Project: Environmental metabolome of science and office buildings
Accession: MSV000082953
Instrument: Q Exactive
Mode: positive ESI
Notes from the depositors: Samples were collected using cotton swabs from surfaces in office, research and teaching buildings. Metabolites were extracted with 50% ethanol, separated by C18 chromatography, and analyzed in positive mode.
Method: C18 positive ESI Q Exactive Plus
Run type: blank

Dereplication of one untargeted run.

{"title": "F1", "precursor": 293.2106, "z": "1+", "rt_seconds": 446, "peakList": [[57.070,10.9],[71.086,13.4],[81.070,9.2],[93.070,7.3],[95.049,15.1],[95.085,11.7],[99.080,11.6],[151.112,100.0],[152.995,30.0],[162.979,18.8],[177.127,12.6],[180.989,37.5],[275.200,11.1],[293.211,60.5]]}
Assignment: Composition C18H29O3+; not identified further. Estimated probability 1.00.
Peaks:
  293.211: C18H29O3+ precursor
  275.200: C18H27O2+
  177.127: C12H17O+
  151.112: C10H15O+
  99.080: C6H11O+
  95.085: C7H11+
  95.049: C6H7O+
  93.070: C7H9+
  81.070: C6H9+
  71.086: C5H11+
  57.070: C4H9+

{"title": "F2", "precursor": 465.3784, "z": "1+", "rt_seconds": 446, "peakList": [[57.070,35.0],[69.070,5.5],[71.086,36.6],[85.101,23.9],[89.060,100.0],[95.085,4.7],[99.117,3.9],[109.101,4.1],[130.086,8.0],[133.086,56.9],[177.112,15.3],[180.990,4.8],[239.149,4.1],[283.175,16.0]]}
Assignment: Likely formula C25H52O7 ([M+H]+, ion C25H53O7+). Class: Organooxygen compounds. Estimated probability 0.96.
Candidates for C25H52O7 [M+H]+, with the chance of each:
  CCCCCCCCCCCCCOCCOCCOCCOCCOCCOCCO 0.30
  CC(C)CCCCCCCCCCOCCOCCOCCOCCOCCOCCO 0.12
  not listed 0.58
Peaks:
  283.175: C12H27O7+
  239.149: C10H23O6+
  109.101: C8H13+
  95.085: C7H11+
  85.101: C6H13+
  71.086: C5H11+
  69.070: C5H9+
  57.070: C4H9+

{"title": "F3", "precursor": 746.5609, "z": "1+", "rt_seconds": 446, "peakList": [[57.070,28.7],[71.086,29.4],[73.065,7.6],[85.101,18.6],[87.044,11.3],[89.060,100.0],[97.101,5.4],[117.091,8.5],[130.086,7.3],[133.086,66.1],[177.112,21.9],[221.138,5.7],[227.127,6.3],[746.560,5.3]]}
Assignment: Likely formula C37H76O13 ([M+NH4]+, ion C37H80NO13+). Class: Organooxygen compounds. Estimated probability 0.96.
Candidates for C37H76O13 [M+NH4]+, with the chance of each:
  CCCCCCCCCCCCCOCCOCCOCCOCCOCCOCCOCCOCCOCCOCCOCCOCCO 0.30
  CC(C)CCCCCCCCCCOCCOCCOCCOCCOCCOCCOCCOCCOCCOCCOCCOCCO 0.06
  not listed 0.64
Peaks:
  746.560: C37H80NO13+ precursor
  227.127: C12H19O4+
  221.138: C10H21O5+
  177.112: C8H17O4+
  133.086: C6H13O3+
  117.091: C6H13O2+
  97.101: C7H13+
  89.060: C4H9O2+
  87.044: C4H7O2+
  85.101: C6H13+
  73.065: C4H9O+
  71.086: C5H11+
  57.070: C4H9+

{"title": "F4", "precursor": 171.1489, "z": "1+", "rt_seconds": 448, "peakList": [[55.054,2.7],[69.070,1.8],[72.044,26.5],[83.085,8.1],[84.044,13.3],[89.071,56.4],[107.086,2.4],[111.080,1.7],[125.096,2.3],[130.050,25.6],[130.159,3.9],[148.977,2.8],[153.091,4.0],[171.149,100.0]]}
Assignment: Likely formula C9H18N2O ([M+H]+, ion C9H19N2O+). Estimated probability 0.92.
Candidates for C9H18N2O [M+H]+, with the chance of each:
  3-Cyclohexyl-1,1-dimethylurea, CN(C)C(=O)NC1CCCCC1 0.14
  not listed 0.86
Peaks:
  171.149: C9H19N2O+ precursor
  107.086: C8H11+
  89.071: C3H9N2O+
  84.044: C4H6NO+
  83.085: C6H11+
  72.044: C3H6NO+
  55.054: C4H7+

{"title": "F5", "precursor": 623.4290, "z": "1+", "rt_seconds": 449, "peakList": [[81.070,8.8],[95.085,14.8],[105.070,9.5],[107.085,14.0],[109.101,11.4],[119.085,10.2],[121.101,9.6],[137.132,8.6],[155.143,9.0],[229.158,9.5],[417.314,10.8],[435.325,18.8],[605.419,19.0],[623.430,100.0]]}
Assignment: Composition C39H59O6+; not identified further. Estimated probability 0.96.
Peaks:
  623.430: C39H59O6+ precursor
  605.419: C39H57O5+
  435.325: C30H43O2+
  417.314: C30H41O+
  229.158: C16H21O+
  155.143: C10H19O+
  137.132: C10H17+
  119.085: C9H11+
  109.101: C8H13+
  107.085: C8H11+
  105.070: C8H9+
  95.085: C7H11+
  81.070: C6H9+

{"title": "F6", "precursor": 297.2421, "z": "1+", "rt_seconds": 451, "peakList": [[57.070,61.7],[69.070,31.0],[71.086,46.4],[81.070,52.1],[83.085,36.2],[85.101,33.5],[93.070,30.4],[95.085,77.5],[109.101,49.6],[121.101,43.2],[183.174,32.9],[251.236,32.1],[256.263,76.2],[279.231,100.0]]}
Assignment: Composition C18H33O3+; not identified further. Estimated probability 1.00.
Peaks:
  279.231: C18H31O2+
  251.236: C17H31O+
  183.174: C12H23O+
  109.101: C8H13+
  95.085: C7H11+
  93.070: C7H9+
  85.101: C6H13+
  83.085: C6H11+
  81.070: C6H9+
  71.086: C5H11+
  69.070: C5H9+
  57.070: C4H9+

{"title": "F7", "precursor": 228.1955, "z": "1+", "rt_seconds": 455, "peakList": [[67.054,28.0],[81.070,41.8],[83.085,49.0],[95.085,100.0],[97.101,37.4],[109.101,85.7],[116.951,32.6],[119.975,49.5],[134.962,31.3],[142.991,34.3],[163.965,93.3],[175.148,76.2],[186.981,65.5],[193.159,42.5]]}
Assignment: Composition C13H26NO2+; not identified further. Estimated probability 0.99.
Peaks:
  193.159: C13H21O+
  175.148: C13H19+
  109.101: C8H13+
  97.101: C7H13+
  95.085: C7H11+
  83.085: C6H11+
  81.070: C6H9+
  67.054: C5H7+

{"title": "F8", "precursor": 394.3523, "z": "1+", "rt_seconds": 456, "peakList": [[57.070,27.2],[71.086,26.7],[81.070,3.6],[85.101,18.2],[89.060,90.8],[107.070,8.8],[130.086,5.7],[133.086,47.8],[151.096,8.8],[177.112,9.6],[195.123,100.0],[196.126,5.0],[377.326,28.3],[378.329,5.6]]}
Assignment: Likely formula C21H44O5 ([M+NH4]+, ion C21H48NO5+). Class: Organooxygen compounds. Estimated probability 0.99.
Candidates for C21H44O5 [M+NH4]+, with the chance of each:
  2-[2-[2-(2-tridecoxyethoxy)ethoxy]ethoxy]ethanol, CCCCCCCCCCCCCOCCOCCOCCOCCO 0.30
  2-[2-[2-[2-(11-methyldodecoxy)ethoxy]ethoxy]ethoxy]ethanol, CC(C)CCCCCCCCCCOCCOCCOCCOCCO 0.05
  not listed 0.65
Peaks:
  377.326: C21H45O5+
  195.123: C8H19O5+
  151.096: C6H15O4+
  107.070: C4H11O3+
  85.101: C6H13+
  71.086: C5H11+
  57.070: C4H9+

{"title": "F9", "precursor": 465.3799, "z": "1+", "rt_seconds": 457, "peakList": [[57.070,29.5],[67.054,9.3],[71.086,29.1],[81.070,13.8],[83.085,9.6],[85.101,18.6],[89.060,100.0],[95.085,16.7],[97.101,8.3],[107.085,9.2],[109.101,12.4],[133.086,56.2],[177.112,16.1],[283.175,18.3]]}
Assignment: Likely formula C25H52O7 ([M+H]+, ion C25H53O7+). Class: Organooxygen compounds. Estimated probability 0.91.
Candidates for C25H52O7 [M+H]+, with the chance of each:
  CCCCCCCCCCCCCOCCOCCOCCOCCOCCOCCO 0.30
  CC(C)CCCCCCCCCCOCCOCCOCCOCCOCCOCCO 0.12
  not listed 0.58
Peaks:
  283.175: C12H27O7+
  109.101: C8H13+
  107.085: C8H11+
  97.101: C7H13+
  95.085: C7H11+
  85.101: C6H13+
  83.085: C6H11+
  81.070: C6H9+
  71.086: C5H11+
  67.054: C5H7+
  57.070: C4H9+

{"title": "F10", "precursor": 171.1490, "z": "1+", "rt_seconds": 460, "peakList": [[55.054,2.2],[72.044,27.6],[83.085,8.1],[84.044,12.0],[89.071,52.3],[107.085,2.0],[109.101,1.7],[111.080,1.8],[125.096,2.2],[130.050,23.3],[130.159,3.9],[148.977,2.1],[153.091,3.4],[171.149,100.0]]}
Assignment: Likely formula C9H18N2O ([M+H]+, ion C9H19N2O+). Estimated probability 0.92.
Candidates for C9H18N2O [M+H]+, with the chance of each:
  3-Cyclohexyl-1,1-dimethylurea, CN(C)C(=O)NC1CCCCC1 0.14
  not listed 0.86
Peaks:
  171.149: C9H19N2O+ precursor
  89.071: C3H9N2O+
  84.044: C4H6NO+
  83.085: C6H11+
  72.044: C3H6NO+
  55.054: C4H7+

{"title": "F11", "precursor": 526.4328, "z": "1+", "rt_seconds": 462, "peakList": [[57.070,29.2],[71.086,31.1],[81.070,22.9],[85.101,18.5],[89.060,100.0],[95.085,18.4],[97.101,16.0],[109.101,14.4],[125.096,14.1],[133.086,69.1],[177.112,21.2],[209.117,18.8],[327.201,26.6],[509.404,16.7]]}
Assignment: Likely formula C27H56O8 ([M+NH4]+, ion C27H60NO8+). Class: Organooxygen compounds. Estimated probability 0.93.
Candidates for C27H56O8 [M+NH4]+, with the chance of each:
  CCCCCCCCCCCCCOCCOCCOCCOCCOCCOCCOCCO 0.30
  CC(C)CCCCCCCCCCOCCOCCOCCOCCOCCOCCOCCO 0.06
  not listed 0.64
Peaks:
  509.404: C27H57O8+
  327.201: C14H31O8+
  209.117: C12H17O3+
  109.101: C8H13+
  97.101: C7H13+
  95.085: C7H11+
  85.101: C6H13+
  81.070: C6H9+
  71.086: C5H11+
  57.070: C4H9+

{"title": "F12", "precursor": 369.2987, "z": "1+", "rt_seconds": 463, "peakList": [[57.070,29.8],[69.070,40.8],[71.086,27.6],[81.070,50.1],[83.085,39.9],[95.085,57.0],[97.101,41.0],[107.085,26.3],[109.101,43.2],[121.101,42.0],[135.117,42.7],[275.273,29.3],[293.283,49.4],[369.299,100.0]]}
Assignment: Ion formula probably C22H41O4+. Estimated probability 0.88.
Peaks:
  369.299: C22H41O4+ precursor
  293.283: C20H37O+
  275.273: C20H35+
  135.117: C10H15+
  109.101: C8H13+
  107.085: C8H11+
  97.101: C7H13+
  95.085: C7H11+
  83.085: C6H11+
  81.070: C6H9+
  71.086: C5H11+
  69.070: C5H9+
  57.070: C4H9+
